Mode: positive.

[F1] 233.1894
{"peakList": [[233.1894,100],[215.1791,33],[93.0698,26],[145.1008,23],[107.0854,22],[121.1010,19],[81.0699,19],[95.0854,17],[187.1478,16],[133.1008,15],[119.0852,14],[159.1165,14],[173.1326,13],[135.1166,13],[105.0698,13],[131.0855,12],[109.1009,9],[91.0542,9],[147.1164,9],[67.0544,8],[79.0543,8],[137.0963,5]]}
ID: The ion is C16H25O+. Elutes at 282 s.
Annotated peaks: 233.1894 = C16H25O+ precursor | 215.1791 = C16H23+ (loss of H2O) | 187.1478 = C14H19+ (loss of C2H6O) | 173.1326 = C13H17+ (loss of C3H8O) | 159.1165 = C12H15+ (loss of C4H10O) | 147.1164 = C11H15+ (loss of C5H10O) | 145.1008 = C11H13+ (loss of C5H12O) | 137.0963 = C9H13O+ (loss of C7H12) | 135.1166 = C10H15+ (loss of C6H10O) | 133.1008 = C10H13+ (loss of C6H12O) | 131.0855 = C10H11+ (loss of C6H14O) | 121.1010 = C9H13+ (loss of C7H12O) | 119.0852 = C9H11+ (loss of C7H14O) | 109.1009 = C8H13+ (loss of C8H12O) | 107.0854 = C8H11+ (loss of C8H14O) | 105.0698 = C8H9+ (loss of C8H16O) | 95.0854 = C7H11+ (loss of C9H14O) | 93.0698 = C7H9+ (loss of C9H16O) | 91.0542 = C7H7+ (loss of C9H18O) | 81.0699 = C6H9+ (loss of C10H16O) | 79.0543 = C6H7+ (loss of C10H18O) | 67.0544 = C5H7+ (loss of C11H18O)

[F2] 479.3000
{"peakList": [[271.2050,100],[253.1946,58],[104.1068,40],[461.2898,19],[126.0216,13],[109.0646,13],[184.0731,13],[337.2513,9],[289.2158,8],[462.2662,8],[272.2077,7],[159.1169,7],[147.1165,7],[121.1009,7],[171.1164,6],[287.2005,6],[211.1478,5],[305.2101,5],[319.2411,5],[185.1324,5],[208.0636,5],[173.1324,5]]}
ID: C27H43O7+; most likely C27H42O7 as [M+H]+. No structure assigned. Likely class: Steroids and steroid derivatives. Elutes at 258 s.
Annotated peaks: 461.2898 = C27H41O6+ (loss of H2O) | 337.2513 = C24H33O+ (loss of C3H10O6) | 319.2411 = C24H31+ (loss of C3H12O7) | 305.2101 = C19H29O3+ (loss of C8H14O4) | 289.2158 = C19H29O2+ (loss of C8H14O5) | 287.2005 = C19H27O2+ (loss of C8H16O5) | 271.2050 = C19H27O+ | 253.1946 = C19H25+ | 211.1478 = C16H19+ | 185.1324 = C14H17+ | 184.0731 = C9H12O4+• | 173.1324 = C13H17+ | 171.1164 = C13H15+ | 159.1169 = C12H15+ | 147.1165 = C11H15+ | 121.1009 = C9H13+ | 109.0646 = C7H9O+

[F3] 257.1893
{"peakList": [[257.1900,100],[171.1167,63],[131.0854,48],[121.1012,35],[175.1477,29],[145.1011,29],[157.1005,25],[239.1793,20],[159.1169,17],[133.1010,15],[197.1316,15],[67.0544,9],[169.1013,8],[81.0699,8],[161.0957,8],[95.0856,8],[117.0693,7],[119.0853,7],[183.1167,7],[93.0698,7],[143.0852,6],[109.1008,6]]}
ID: The ion is C18H25O+. Elutes at 258 s.
Annotated peaks: 257.1900 = C18H25O+ precursor | 239.1793 = C18H23+ (loss of H2O) | 197.1316 = C15H17+ (loss of C3H8O) | 183.1167 = C14H15+ (loss of C4H10O) | 175.1477 = C13H19+ (loss of C5H6O) | 171.1167 = C13H15+ (loss of C5H10O) | 169.1013 = C13H13+ (loss of C5H12O) | 161.0957 = C11H13O+ (loss of C7H12) | 159.1169 = C12H15+ (loss of C6H10O) | 157.1005 = C12H13+ (loss of C6H12O) | 145.1011 = C11H13+ (loss of C7H12O) | 143.0852 = C11H11+ (loss of C7H14O) | 133.1010 = C10H13+ (loss of C8H12O) | 131.0854 = C10H11+ (loss of C8H14O) | 121.1012 = C9H13+ (loss of C9H12O) | 119.0853 = C9H11+ (loss of C9H14O) | 117.0693 = C9H9+ (loss of C9H16O) | 109.1008 = C8H13+ (loss of C10H12O) | 95.0856 = C7H11+ (loss of C11H14O) | 93.0698 = C7H9+ (loss of C11H16O) | 81.0699 = C6H9+ (loss of C12H16O) | 67.0544 = C5H7+ (loss of C13H18O)

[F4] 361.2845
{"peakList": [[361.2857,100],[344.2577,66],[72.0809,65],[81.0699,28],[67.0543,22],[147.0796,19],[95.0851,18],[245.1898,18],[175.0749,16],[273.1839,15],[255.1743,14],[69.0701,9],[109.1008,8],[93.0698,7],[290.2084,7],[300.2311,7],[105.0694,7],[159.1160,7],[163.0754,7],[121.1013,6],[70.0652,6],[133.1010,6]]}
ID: The ion is C22H37N2O2+. Elutes at 276 s.
Annotated peaks: 361.2857 = C22H37N2O2+ precursor | 344.2577 = C22H34NO2+ (loss of NH3) | 300.2311 = C20H30NO+ (loss of C2H7NO) | 273.1839 = C18H25O2+ (loss of C4H12N2) | 245.1898 = C17H25O+ (loss of C5H12N2O) | 175.0749 = C11H11O2+ (loss of C11H26N2) | 163.0754 = C10H11O2+ (loss of C12H26N2) | 159.1160 = C12H15+ | 147.0796 = C10H11O+ | 133.1010 = C10H13+ | 121.1013 = C9H13+ | 109.1008 = C8H13+ | 105.0694 = C8H9+ | 95.0851 = C7H11+ | 93.0698 = C7H9+ | 81.0699 = C6H9+ | 72.0809 = C4H10N+ | 70.0652 = C4H8N+ | 69.0701 = C5H9+ | 67.0543 = C5H7+

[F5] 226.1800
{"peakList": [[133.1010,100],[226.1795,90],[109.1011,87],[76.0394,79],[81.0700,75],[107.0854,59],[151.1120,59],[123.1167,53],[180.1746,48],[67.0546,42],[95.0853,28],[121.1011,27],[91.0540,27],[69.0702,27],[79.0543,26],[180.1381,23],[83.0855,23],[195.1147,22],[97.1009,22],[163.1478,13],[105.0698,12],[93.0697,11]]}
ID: The ion is C13H24NO2+. Elutes at 261 s.
Annotated peaks: 226.1795 = C13H24NO2+ precursor | 180.1746 = C12H22N+ (loss of CH2O2) | 180.1381 = C11H18NO+ (loss of C2H6O) | 163.1478 = C12H19+ (loss of CH5NO2) | 151.1120 = C10H15O+ (loss of C3H9NO) | 133.1010 = C10H13+ (loss of C3H11NO2) | 123.1167 = C9H15+ (loss of C4H9NO2) | 121.1011 = C9H13+ (loss of C4H11NO2) | 109.1011 = C8H13+ (loss of C5H11NO2) | 107.0854 = C8H11+ (loss of C5H13NO2) | 105.0698 = C8H9+ (loss of C5H15NO2) | 97.1009 = C7H13+ (loss of C6H11NO2) | 95.0853 = C7H11+ (loss of C6H13NO2) | 93.0697 = C7H9+ (loss of C6H15NO2) | 91.0540 = C7H7+ (loss of C6H17NO2) | 83.0855 = C6H11+ (loss of C7H13NO2) | 81.0700 = C6H9+ (loss of C7H15NO2) | 79.0543 = C6H7+ (loss of C7H17NO2) | 76.0394 = C2H6NO2+ (loss of C11H18) | 69.0702 = C5H9+ (loss of C8H15NO2) | 67.0546 = C5H7+ (loss of C8H17NO2)

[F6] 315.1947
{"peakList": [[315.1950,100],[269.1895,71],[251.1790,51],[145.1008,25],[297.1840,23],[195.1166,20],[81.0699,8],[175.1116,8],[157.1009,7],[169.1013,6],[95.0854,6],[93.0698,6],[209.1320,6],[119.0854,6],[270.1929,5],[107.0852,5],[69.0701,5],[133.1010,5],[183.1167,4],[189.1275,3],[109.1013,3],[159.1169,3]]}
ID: The ion is C20H27O3+. Likely class: Prenol lipids. Elutes at 264 s.
Annotated peaks: 315.1950 = C20H27O3+ precursor | 297.1840 = C20H25O2+ (loss of H2O) | 269.1895 = C19H25O+ (loss of CH2O2) | 251.1790 = C19H23+ (loss of CH2O2 + H2O) | 209.1320 = C16H17+ (loss of C4H10O3) | 195.1166 = C15H15+ (loss of C5H12O3) | 183.1167 = C14H15+ (loss of C6H12O3) | 175.1116 = C12H15O+ (loss of C8H12O2) | 169.1013 = C13H13+ (loss of C7H14O3) | 157.1009 = C12H13+ (loss of C8H14O3) | 145.1008 = C11H13+ (loss of C9H14O3) | 133.1010 = C10H13+ (loss of C10H14O3) | 119.0854 = C9H11+ (loss of C11H16O3) | 107.0852 = C8H11+ | 95.0854 = C7H11+ | 93.0698 = C7H9+ | 81.0699 = C6H9+ | 69.0701 = C5H9+

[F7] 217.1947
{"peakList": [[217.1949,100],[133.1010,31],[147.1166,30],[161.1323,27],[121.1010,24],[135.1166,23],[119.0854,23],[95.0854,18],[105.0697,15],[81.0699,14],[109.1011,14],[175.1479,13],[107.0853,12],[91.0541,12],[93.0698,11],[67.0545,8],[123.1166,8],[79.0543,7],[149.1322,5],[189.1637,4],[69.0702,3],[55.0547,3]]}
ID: The ion is C16H25+. Elutes at 273 s.
Annotated peaks: 217.1949 = C16H25+ precursor | 189.1637 = C14H21+ (loss of C2H4) | 175.1479 = C13H19+ (loss of C3H6) | 161.1323 = C12H17+ (loss of C4H8) | 149.1322 = C11H17+ (loss of C5H8) | 147.1166 = C11H15+ (loss of C5H10) | 135.1166 = C10H15+ (loss of C6H10) | 133.1010 = C10H13+ (loss of C6H12) | 123.1166 = C9H15+ (loss of C7H10) | 121.1010 = C9H13+ (loss of C7H12) | 119.0854 = C9H11+ (loss of C7H14) | 109.1011 = C8H13+ (loss of C8H12) | 107.0853 = C8H11+ (loss of C8H14) | 105.0697 = C8H9+ (loss of C8H16) | 95.0854 = C7H11+ (loss of C9H14) | 93.0698 = C7H9+ (loss of C9H16) | 91.0541 = C7H7+ (loss of C9H18) | 81.0699 = C6H9+ (loss of C10H16) | 79.0543 = C6H7+ (loss of C10H18) | 69.0702 = C5H9+ (loss of C11H16) | 67.0545 = C5H7+ (loss of C11H18) | 55.0547 = C4H7+ (loss of C12H18)

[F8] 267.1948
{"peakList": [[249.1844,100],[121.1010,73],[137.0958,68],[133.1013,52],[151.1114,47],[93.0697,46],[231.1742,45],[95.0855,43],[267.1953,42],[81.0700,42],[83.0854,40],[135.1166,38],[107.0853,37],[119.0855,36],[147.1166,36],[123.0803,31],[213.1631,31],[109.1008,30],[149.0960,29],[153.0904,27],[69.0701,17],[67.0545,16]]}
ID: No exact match. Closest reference: FA 18:2;O3 ([M+H-2H2O]+ 293.2111), shifted by -26.0157 (-C2H2). 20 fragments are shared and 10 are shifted. That gives C16H27O3+. Treat the relationship as a lead only. Elutes at 268 s.
Annotated peaks: 267.1953 = C16H27O3+ precursor | 249.1844 = C16H25O2+ (loss of H2O) | 231.1742 = C16H23O+ (loss of 2 H2O) | 213.1631 = C16H21+ (loss of 3 H2O) | 151.1114 = C10H15O+ (loss of C6H12O2) | 149.0960 = C10H13O+ (loss of C6H14O2) | 147.1166 = C11H15+ (loss of C5H12O3) | 137.0958 = C9H13O+ (loss of C7H14O2) | 135.1166 = C10H15+ (loss of C6H12O3) | 133.1013 = C10H13+ (loss of C6H14O3) | 123.0803 = C8H11O+ (loss of C8H16O2) | 121.1010 = C9H13+ (loss of C7H14O3) | 119.0855 = C9H11+ (loss of C7H16O3) | 109.1008 = C8H13+ (loss of C8H14O3) | 107.0853 = C8H11+ (loss of C8H16O3) | 95.0855 = C7H11+ (loss of C9H16O3) | 93.0697 = C7H9+ (loss of C9H18O3) | 83.0854 = C6H11+ (loss of C10H16O3) | 81.0700 = C6H9+ (loss of C10H18O3) | 69.0701 = C5H9+ (loss of C11H18O3) | 67.0545 = C5H7+

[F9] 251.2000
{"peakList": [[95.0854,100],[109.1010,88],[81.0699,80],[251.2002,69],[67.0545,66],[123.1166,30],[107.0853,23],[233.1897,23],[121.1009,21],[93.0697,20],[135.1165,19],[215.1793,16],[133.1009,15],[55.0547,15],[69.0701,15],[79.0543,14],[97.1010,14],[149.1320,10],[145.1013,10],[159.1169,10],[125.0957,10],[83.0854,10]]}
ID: The ion is C16H27O2+. Likely class: Fatty Acyls. Elutes at 280 s.
Annotated peaks: 251.2002 = C16H27O2+ precursor | 233.1897 = C16H25O+ (loss of H2O) | 215.1793 = C16H23+ (loss of 2 H2O) | 149.1320 = C11H17+ (loss of C5H10O2) | 135.1165 = C10H15+ (loss of C6H12O2) | 133.1009 = C10H13+ (loss of C6H14O2) | 125.0957 = C8H13O+ (loss of C8H14O) | 123.1166 = C9H15+ (loss of C7H12O2) | 121.1009 = C9H13+ (loss of C7H14O2) | 109.1010 = C8H13+ (loss of C8H14O2) | 107.0853 = C8H11+ (loss of C8H16O2) | 97.1010 = C7H13+ (loss of C9H14O2) | 95.0854 = C7H11+ (loss of C9H16O2) | 93.0697 = C7H9+ (loss of C9H18O2) | 83.0854 = C6H11+ (loss of C10H16O2) | 81.0699 = C6H9+ (loss of C10H18O2) | 79.0543 = C6H7+ (loss of C10H20O2) | 69.0701 = C5H9+ (loss of C11H18O2) | 67.0545 = C5H7+ (loss of C11H20O2) | 55.0547 = C4H7+ (loss of C12H20O2)

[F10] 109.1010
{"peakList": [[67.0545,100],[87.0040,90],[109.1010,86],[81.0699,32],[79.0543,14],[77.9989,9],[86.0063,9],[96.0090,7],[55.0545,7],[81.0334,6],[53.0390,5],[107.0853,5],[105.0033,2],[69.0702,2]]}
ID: The ion is C8H13+. Elutes at 288 s.
Annotated peaks: 109.1010 = C8H13+ precursor | 81.0699 = C6H9+ (loss of C2H4) | 79.0543 = C6H7+ (loss of C2H6) | 67.0545 = C5H7+ (loss of C3H6) | 55.0545 = C4H7+ (loss of C4H6) | 53.0390 = C4H5+ (loss of C4H8)

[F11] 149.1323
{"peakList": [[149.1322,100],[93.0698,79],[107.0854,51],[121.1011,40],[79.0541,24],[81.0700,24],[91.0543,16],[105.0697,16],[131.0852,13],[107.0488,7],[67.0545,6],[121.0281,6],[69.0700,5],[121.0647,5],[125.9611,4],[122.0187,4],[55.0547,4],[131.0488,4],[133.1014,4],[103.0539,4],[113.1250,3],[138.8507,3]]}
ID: The ion is C11H17+. Elutes at 288 s.
Annotated peaks: 149.1322 = C11H17+ precursor | 133.1014 = C10H13+ (loss of CH4) | 121.1011 = C9H13+ (loss of C2H4) | 107.0854 = C8H11+ (loss of C3H6) | 105.0697 = C8H9+ (loss of C3H8) | 93.0698 = C7H9+ (loss of C4H8) | 91.0543 = C7H7+ (loss of C4H10) | 81.0700 = C6H9+ (loss of C5H8) | 79.0541 = C6H7+ (loss of C5H10) | 69.0700 = C5H9+ (loss of C6H8) | 67.0545 = C5H7+ (loss of C6H10) | 55.0547 = C4H7+ (loss of C7H10)

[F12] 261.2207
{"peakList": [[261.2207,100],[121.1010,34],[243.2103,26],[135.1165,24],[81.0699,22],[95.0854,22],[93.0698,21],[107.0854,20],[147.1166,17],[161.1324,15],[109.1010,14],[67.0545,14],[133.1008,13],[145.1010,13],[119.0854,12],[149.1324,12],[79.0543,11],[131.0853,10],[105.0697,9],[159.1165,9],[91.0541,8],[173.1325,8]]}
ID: The ion is C18H29O+. Elutes at 262 s.
Annotated peaks: 261.2207 = C18H29O+ precursor | 243.2103 = C18H27+ (loss of H2O) | 173.1325 = C13H17+ (loss of C5H12O) | 161.1324 = C12H17+ (loss of C6H12O) | 159.1165 = C12H15+ (loss of C6H14O) | 149.1324 = C11H17+ (loss of C7H12O) | 147.1166 = C11H15+ (loss of C7H14O) | 145.1010 = C11H13+ (loss of C7H16O) | 135.1165 = C10H15+ (loss of C8H14O) | 133.1008 = C10H13+ (loss of C8H16O) | 131.0853 = C10H11+ (loss of C8H18O) | 121.1010 = C9H13+ (loss of C9H16O) | 119.0854 = C9H11+ (loss of C9H18O) | 109.1010 = C8H13+ (loss of C10H16O) | 107.0854 = C8H11+ (loss of C10H18O) | 105.0697 = C8H9+ (loss of C10H20O) | 95.0854 = C7H11+ (loss of C11H18O) | 93.0698 = C7H9+ (loss of C11H20O) | 91.0541 = C7H7+ (loss of C11H22O) | 81.0699 = C6H9+ (loss of C12H20O) | 79.0543 = C6H7+ (loss of C12H22O) | 67.0545 = C5H7+ (loss of C13H22O)

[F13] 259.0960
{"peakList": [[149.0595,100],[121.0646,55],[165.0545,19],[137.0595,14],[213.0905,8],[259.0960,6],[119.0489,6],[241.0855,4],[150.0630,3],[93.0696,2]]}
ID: The ion is C15H15O4+. Likely class: Stilbenes. Elutes at 266 s.
Annotated peaks: 259.0960 = C15H15O4+ precursor | 213.0905 = C14H13O2+ (loss of CH2O2) | 165.0545 = C9H9O3+ (loss of C6H6O) | 149.0595 = C9H9O2+ (loss of C6H6O2) | 137.0595 = C8H9O2+ (loss of C7H6O2) | 121.0646 = C8H9O+ (loss of C7H6O3) | 119.0489 = C8H7O+ (loss of C7H8O3)

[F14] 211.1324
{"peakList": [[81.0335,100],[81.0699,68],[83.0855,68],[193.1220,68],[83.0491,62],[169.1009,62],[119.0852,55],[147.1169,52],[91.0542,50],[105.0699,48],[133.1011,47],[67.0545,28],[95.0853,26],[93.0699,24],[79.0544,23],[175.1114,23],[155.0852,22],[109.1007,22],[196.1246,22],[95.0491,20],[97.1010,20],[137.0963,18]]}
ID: The ion is C12H19O3+. Elutes at 282 s.
Annotated peaks: 193.1220 = C12H17O2+ (loss of H2O) | 175.1114 = C12H15O+ (loss of 2 H2O) | 147.1169 = C11H15+ (loss of CH2O2 + H2O) | 137.0963 = C9H13O+ (loss of C3H6O2) | 133.1011 = C10H13+ (loss of C2H6O3) | 119.0852 = C9H11+ (loss of C3H8O3) | 109.1007 = C8H13+ (loss of C4H6O3) | 105.0699 = C8H9+ (loss of C4H10O3) | 97.1010 = C7H13+ (loss of C5H6O3) | 95.0853 = C7H11+ (loss of C5H8O3) | 95.0491 = C6H7O+ (loss of C6H12O2) | 93.0699 = C7H9+ (loss of C5H10O3) | 91.0542 = C7H7+ (loss of C5H12O3) | 83.0855 = C6H11+ (loss of C6H8O3) | 83.0491 = C5H7O+ (loss of C7H12O2) | 81.0699 = C6H9+ (loss of C6H10O3) | 81.0335 = C5H5O+ (loss of C7H14O2) | 79.0544 = C6H7+ (loss of C6H12O3) | 67.0545 = C5H7+ (loss of C7H12O3)

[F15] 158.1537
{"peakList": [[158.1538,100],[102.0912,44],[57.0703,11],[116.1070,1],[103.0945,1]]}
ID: C9H20NO+; most likely C9H19NO as [M+H]+. No structure assigned. Elutes at 277 s.
Annotated peaks: 158.1538 = C9H20NO+ precursor | 102.0912 = C5H12NO+ (loss of C4H8) | 57.0703 = C4H9+ (loss of C5H11NO)

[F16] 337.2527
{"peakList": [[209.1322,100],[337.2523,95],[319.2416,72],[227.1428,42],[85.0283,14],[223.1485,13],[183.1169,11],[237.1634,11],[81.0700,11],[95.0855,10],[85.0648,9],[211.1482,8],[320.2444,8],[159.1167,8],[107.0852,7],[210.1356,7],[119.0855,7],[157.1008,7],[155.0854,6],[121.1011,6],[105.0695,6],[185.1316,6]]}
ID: Ion formula probably C24H33O+. Elutes at 258 s.
Annotated peaks: 337.2523 = C24H33O+ precursor | 319.2416 = C24H31+ (loss of H2O) | 237.1634 = C18H21+ (loss of C6H12O) | 227.1428 = C16H19O+ (loss of C8H14) | 223.1485 = C17H19+ (loss of C7H14O) | 211.1482 = C16H19+ (loss of C8H14O) | 209.1322 = C16H17+ (loss of C8H16O) | 185.1316 = C14H17+ (loss of C10H16O) | 183.1169 = C14H15+ (loss of C10H18O) | 159.1167 = C12H15+ (loss of C12H18O) | 157.1008 = C12H13+ (loss of C12H20O) | 155.0854 = C12H11+ (loss of C12H22O) | 121.1011 = C9H13+ | 119.0855 = C9H11+ | 107.0852 = C8H11+ | 105.0695 = C8H9+ | 95.0855 = C7H11+ | 85.0648 = C5H9O+ | 81.0700 = C6H9+

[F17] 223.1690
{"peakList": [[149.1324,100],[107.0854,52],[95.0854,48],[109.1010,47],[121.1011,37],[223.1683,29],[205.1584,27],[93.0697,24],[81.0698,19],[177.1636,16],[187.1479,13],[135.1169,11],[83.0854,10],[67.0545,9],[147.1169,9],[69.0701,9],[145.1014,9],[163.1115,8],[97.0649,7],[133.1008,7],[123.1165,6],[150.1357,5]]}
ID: The ion is C14H23O2+. Elutes at 275 s.
Annotated peaks: 223.1683 = C14H23O2+ precursor | 205.1584 = C14H21O+ (loss of H2O) | 187.1479 = C14H19+ (loss of 2 H2O) | 177.1636 = C13H21+ (loss of CH2O2) | 163.1115 = C11H15O+ (loss of C3H8O) | 149.1324 = C11H17+ (loss of C3H6O2) | 147.1169 = C11H15+ (loss of C3H8O2) | 145.1014 = C11H13+ (loss of C3H10O2) | 135.1169 = C10H15+ (loss of C4H8O2) | 133.1008 = C10H13+ (loss of C4H10O2) | 123.1165 = C9H15+ (loss of C5H8O2) | 121.1011 = C9H13+ (loss of C5H10O2) | 109.1010 = C8H13+ (loss of C6H10O2) | 107.0854 = C8H11+ (loss of C6H12O2) | 97.0649 = C6H9O+ (loss of C8H14O) | 95.0854 = C7H11+ (loss of C7H12O2) | 93.0697 = C7H9+ (loss of C7H14O2) | 83.0854 = C6H11+ (loss of C8H12O2) | 81.0698 = C6H9+ (loss of C8H14O2) | 69.0701 = C5H9+ (loss of C9H14O2) | 67.0545 = C5H7+ (loss of C9H16O2)

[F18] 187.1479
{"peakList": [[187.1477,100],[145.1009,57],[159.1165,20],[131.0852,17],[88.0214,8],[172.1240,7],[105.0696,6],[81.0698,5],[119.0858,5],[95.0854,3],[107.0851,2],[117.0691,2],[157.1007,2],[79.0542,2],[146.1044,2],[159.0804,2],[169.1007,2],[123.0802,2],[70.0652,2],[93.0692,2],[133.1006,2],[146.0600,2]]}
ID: The ion is C14H19+. Elutes at 281 s.
Annotated peaks: 187.1477 = C14H19+ precursor | 172.1240 = C13H16+• | 159.1165 = C12H15+ (loss of C2H4) | 145.1009 = C11H13+ (loss of C3H6) | 131.0852 = C10H11+ (loss of C4H8) | 119.0858 = C9H11+ (loss of C5H8) | 107.0851 = C8H11+ (loss of C6H8) | 105.0696 = C8H9+ (loss of C6H10) | 95.0854 = C7H11+ (loss of C7H8) | 81.0698 = C6H9+ (loss of C8H10)

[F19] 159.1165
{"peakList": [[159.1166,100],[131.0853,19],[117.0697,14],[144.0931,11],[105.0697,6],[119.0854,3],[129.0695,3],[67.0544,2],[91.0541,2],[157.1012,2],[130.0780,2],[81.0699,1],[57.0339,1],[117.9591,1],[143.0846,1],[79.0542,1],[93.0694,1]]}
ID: The ion is C12H15+. Elutes at 271 s.
Annotated peaks: 159.1166 = C12H15+ precursor | 144.0931 = C11H12+• | 143.0846 = C11H11+ (loss of CH4) | 131.0853 = C10H11+ (loss of C2H4) | 129.0695 = C10H9+ (loss of C2H6) | 119.0854 = C9H11+ (loss of C3H4) | 117.0697 = C9H9+ (loss of C3H6) | 105.0697 = C8H9+ (loss of C4H6) | 93.0694 = C7H9+ (loss of C5H6) | 91.0541 = C7H7+ (loss of C5H8) | 81.0699 = C6H9+ (loss of C6H6) | 79.0542 = C6H7+ (loss of C6H8) | 67.0544 = C5H7+ (loss of C7H8)

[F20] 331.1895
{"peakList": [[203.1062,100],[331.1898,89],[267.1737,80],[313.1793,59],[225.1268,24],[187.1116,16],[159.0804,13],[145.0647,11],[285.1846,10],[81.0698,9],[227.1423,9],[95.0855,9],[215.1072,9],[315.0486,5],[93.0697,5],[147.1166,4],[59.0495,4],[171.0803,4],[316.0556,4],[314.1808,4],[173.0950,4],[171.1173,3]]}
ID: The ion is C20H27O4+. Elutes at 276 s.
Annotated peaks: 331.1898 = C20H27O4+ precursor | 313.1793 = C20H25O3+ (loss of H2O) | 285.1846 = C19H25O2+ (loss of CH2O2) | 267.1737 = C19H23O+ (loss of CH2O2 + H2O) | 227.1423 = C16H19O+ (loss of C4H8O3) | 225.1268 = C16H17O+ (loss of C4H10O3) | 215.1072 = C14H15O2+ (loss of C6H12O2) | 203.1062 = C13H15O2+ (loss of C7H12O2) | 187.1116 = C13H15O+ (loss of C7H12O3) | 171.0803 = C12H11O+ (loss of C8H16O3) | 159.0804 = C11H11O+ (loss of C9H16O3) | 147.1166 = C11H15+ (loss of C9H12O4) | 145.0647 = C10H9O+ (loss of C10H18O3) | 95.0855 = C7H11+ | 93.0697 = C7H9+ | 81.0698 = C6H9+ | 59.0495 = C3H7O+

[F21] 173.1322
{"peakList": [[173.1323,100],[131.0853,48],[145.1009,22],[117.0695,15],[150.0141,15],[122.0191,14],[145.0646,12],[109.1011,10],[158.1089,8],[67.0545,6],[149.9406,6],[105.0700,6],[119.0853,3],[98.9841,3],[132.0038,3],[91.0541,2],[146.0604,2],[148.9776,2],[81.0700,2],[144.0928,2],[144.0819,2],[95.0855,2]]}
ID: The ion is C13H17+. Elutes at 276 s.
Ranked candidates: 4,6,7-trimethyl-1,2,3,4-tetrahydronaphthalen-1-ol, Cc1cc2c(cc1C)C(O)CCC2C as [M+H-H2O]+: 0.10 | 2,2,4,7-tetramethyl-1,3-dihydroinden-1-ol, Cc1ccc(C)c2c1CC(C)(C)C2O as [M+H-H2O]+: 0.04 | 1,1,6-Trimethyl-1,2-dihydronaphthalene, Cc1ccc2c(c1)C=CCC2(C)C as [M+H]+: 0.03 | other: 0.83
Annotated peaks: 173.1323 = C13H17+ precursor | 158.1089 = C12H14+• | 145.1009 = C11H13+ (loss of C2H4) | 131.0853 = C10H11+ (loss of C3H6) | 119.0853 = C9H11+ (loss of C4H6) | 117.0695 = C9H9+ (loss of C4H8) | 109.1011 = C8H13+ (loss of C5H4) | 105.0700 = C8H9+ (loss of C5H8) | 91.0541 = C7H7+ (loss of C6H10) | 81.0700 = C6H9+ (loss of C7H8) | 67.0545 = C5H7+ (loss of C8H10)

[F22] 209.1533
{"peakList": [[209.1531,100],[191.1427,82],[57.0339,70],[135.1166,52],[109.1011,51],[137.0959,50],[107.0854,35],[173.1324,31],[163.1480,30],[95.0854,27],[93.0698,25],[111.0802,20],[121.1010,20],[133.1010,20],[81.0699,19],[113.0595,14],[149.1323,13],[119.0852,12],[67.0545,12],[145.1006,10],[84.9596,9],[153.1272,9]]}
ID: The ion is C13H21O2+. Elutes at 284 s.
Annotated peaks: 209.1531 = C13H21O2+ precursor | 191.1427 = C13H19O+ (loss of H2O) | 173.1324 = C13H17+ (loss of 2 H2O) | 163.1480 = C12H19+ (loss of CH2O2) | 153.1272 = C10H17O+ (loss of C3H4O) | 149.1323 = C11H17+ (loss of C2H4O2) | 145.1006 = C11H13+ (loss of C2H8O2) | 137.0959 = C9H13O+ (loss of C4H8O) | 135.1166 = C10H15+ (loss of C3H6O2) | 133.1010 = C10H13+ (loss of C3H8O2) | 121.1010 = C9H13+ (loss of C4H8O2) | 119.0852 = C9H11+ (loss of C4H10O2) | 113.0595 = C6H9O2+ (loss of C7H12) | 111.0802 = C7H11O+ (loss of C6H10O) | 109.1011 = C8H13+ (loss of C5H8O2) | 107.0854 = C8H11+ (loss of C5H10O2) | 95.0854 = C7H11+ (loss of C6H10O2) | 93.0698 = C7H9+ (loss of C6H12O2) | 81.0699 = C6H9+ (loss of C7H12O2) | 67.0545 = C5H7+ (loss of C8H14O2) | 57.0339 = C3H5O+ (loss of C10H16O)

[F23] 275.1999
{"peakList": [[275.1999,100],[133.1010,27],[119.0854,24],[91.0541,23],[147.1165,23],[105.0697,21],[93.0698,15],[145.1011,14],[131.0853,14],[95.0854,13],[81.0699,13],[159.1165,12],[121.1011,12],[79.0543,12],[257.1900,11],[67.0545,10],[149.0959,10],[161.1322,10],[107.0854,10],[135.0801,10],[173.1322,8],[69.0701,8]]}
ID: The ion is C18H27O2+. Likely class: Fatty Acyls. Elutes at 256 s.
Annotated peaks: 275.1999 = C18H27O2+ precursor | 257.1900 = C18H25O+ (loss of H2O) | 173.1322 = C13H17+ (loss of C5H10O2) | 161.1322 = C12H17+ (loss of C6H10O2) | 159.1165 = C12H15+ (loss of C6H12O2) | 149.0959 = C10H13O+ (loss of C8H14O) | 147.1165 = C11H15+ (loss of C7H12O2) | 145.1011 = C11H13+ (loss of C7H14O2) | 135.0801 = C9H11O+ (loss of C9H16O) | 133.1010 = C10H13+ (loss of C8H14O2) | 131.0853 = C10H11+ (loss of C8H16O2) | 121.1011 = C9H13+ (loss of C9H14O2) | 119.0854 = C9H11+ (loss of C9H16O2) | 107.0854 = C8H11+ (loss of C10H16O2) | 105.0697 = C8H9+ (loss of C10H18O2) | 95.0854 = C7H11+ (loss of C11H16O2) | 93.0698 = C7H9+ (loss of C11H18O2) | 91.0541 = C7H7+ (loss of C11H20O2) | 81.0699 = C6H9+ (loss of C12H18O2) | 79.0543 = C6H7+ (loss of C12H20O2) | 69.0701 = C5H9+ | 67.0545 = C5H7+

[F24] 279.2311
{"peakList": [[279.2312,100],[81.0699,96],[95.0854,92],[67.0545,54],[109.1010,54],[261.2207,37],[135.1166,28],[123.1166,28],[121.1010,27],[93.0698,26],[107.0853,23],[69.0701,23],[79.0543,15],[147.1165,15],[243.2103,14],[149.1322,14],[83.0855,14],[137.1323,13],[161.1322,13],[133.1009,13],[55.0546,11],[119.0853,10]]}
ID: The ion is C18H31O2+. Likely class: Fatty Acyls. Elutes at 262 s.
Annotated peaks: 279.2312 = C18H31O2+ precursor | 261.2207 = C18H29O+ (loss of H2O) | 243.2103 = C18H27+ (loss of 2 H2O) | 161.1322 = C12H17+ (loss of C6H14O2) | 149.1322 = C11H17+ (loss of C7H14O2) | 147.1165 = C11H15+ (loss of C7H16O2) | 137.1323 = C10H17+ (loss of C8H14O2) | 135.1166 = C10H15+ (loss of C8H16O2) | 133.1009 = C10H13+ (loss of C8H18O2) | 123.1166 = C9H15+ (loss of C9H16O2) | 121.1010 = C9H13+ (loss of C9H18O2) | 119.0853 = C9H11+ (loss of C9H20O2) | 109.1010 = C8H13+ (loss of C10H18O2) | 107.0853 = C8H11+ (loss of C10H20O2) | 95.0854 = C7H11+ (loss of C11H20O2) | 93.0698 = C7H9+ (loss of C11H22O2) | 83.0855 = C6H11+ (loss of C12H20O2) | 81.0699 = C6H9+ (loss of C12H22O2) | 79.0543 = C6H7+ | 69.0701 = C5H9+ | 67.0545 = C5H7+ | 55.0546 = C4H7+

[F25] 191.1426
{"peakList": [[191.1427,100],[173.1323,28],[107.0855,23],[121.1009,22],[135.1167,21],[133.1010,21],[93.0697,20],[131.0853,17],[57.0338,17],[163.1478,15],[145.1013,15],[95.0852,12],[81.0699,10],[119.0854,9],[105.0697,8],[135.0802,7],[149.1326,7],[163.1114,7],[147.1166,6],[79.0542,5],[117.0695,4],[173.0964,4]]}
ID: The ion is C13H19O+. Possibly an in-source product of F22. Elutes at 285 s.
Annotated peaks: 191.1427 = C13H19O+ precursor | 173.1323 = C13H17+ (loss of H2O) | 163.1478 = C12H19+ (loss of CO) | 163.1114 = C11H15O+ (loss of C2H4) | 149.1326 = C11H17+ (loss of C2H2O) | 147.1166 = C11H15+ (loss of C2H4O) | 145.1013 = C11H13+ (loss of C2H6O) | 135.1167 = C10H15+ (loss of C3H4O) | 135.0802 = C9H11O+ (loss of C4H8) | 133.1010 = C10H13+ (loss of C3H6O) | 131.0853 = C10H11+ (loss of C3H8O) | 121.1009 = C9H13+ (loss of C4H6O) | 119.0854 = C9H11+ (loss of C4H8O) | 117.0695 = C9H9+ (loss of C4H10O) | 107.0855 = C8H11+ (loss of C5H8O) | 105.0697 = C8H9+ (loss of C5H10O) | 95.0852 = C7H11+ (loss of C6H8O) | 93.0697 = C7H9+ (loss of C6H10O) | 81.0699 = C6H9+ (loss of C7H10O) | 79.0542 = C6H7+ (loss of C7H12O) | 57.0338 = C3H5O+ (loss of C10H14)

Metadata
Organism or sample type: Mus musculus
Instrument: Q Exactive
Study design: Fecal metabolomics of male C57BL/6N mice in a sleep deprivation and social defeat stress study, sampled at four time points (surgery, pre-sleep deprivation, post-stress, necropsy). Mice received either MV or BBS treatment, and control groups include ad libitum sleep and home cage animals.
Run details: time: pre sleep deprivation; treatment: MV; material: stool; strain: C57BL/6N; extract: methanol-water (1:1); latitude and longitude as deposited: 42.06 N, 87.67 W; method: C18 reverse phase, positive mode, Q Exactive; sleep: ad libitum
Title: ONR Primary - Stool
MassIVE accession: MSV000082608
